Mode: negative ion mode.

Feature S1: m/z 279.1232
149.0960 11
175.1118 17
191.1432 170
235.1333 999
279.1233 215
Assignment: Likely formula C15H20O5 ([M-H]-, ion C15H19O5-).
Possible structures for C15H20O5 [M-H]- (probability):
  Koningic acid, CC(C)C1CCC2(CO2)C2C(=O)OCC(C(=O)O)=CC12 (0.12)
  CC12CCC(C(=CC(CC(=O)O)C(=O)O)C1=O)C2(C)C (0.05)
  something else (0.83)
Assigned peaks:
  279.1233 = C15H19O5- (precursor)
  235.1333 = C14H19O3- (CO2 lost)
  191.1432 = C13H19O- (C2O4 lost)

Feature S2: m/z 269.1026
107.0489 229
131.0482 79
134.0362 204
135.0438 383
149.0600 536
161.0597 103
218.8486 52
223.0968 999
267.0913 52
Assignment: Composition C13H17O6-; not identified further.
Assigned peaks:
  223.0968 = C12H15O4- (CH2O2 lost)
  149.0600 = C9H9O2-

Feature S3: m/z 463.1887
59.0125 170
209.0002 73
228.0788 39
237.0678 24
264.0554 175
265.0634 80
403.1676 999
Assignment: Composition C25H32ClO6-; not identified further. Likely class: Organooxygen compounds.
Assigned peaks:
  403.1676 = C23H28ClO4- (C2H4O2 lost)
  265.0634 = C14H14ClO3-
  264.0554 = C14H13ClO3-•
  209.0002 = C10H6ClO3-

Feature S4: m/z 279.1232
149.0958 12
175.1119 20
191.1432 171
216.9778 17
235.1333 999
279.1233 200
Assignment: Likely formula C15H20O5 ([M-H]-, ion C15H19O5-).
Possible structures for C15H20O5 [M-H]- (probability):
  Koningic acid, CC(C)C1CCC2(CO2)C2C(=O)OCC(C(=O)O)=CC12 (0.12)
  CC12CCC(C(=CC(CC(=O)O)C(=O)O)C1=O)C2(C)C (0.05)
  something else (0.83)
Assigned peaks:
  279.1233 = C15H19O5- (precursor)
  235.1333 = C14H19O3- (CO2 lost)
  191.1432 = C13H19O- (C2O4 lost)

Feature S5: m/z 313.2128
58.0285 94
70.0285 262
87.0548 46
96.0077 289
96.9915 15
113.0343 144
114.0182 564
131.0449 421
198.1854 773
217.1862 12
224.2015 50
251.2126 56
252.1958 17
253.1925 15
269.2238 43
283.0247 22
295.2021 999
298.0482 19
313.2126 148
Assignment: Composition C16H29N2O4-; not identified further. Likely class: Carboxylic acids and derivatives.
Assigned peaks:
  313.2126 = C16H29N2O4- (precursor)
  295.2021 = C16H27N2O3- (H2O lost)
  269.2238 = C15H29N2O2- (CO2 lost)
  251.2126 = C15H27N2O- (CH2O3 lost)
  224.2015 = C14H26NO- (C2H3NO3 lost)
  198.1854 = C12H24NO-
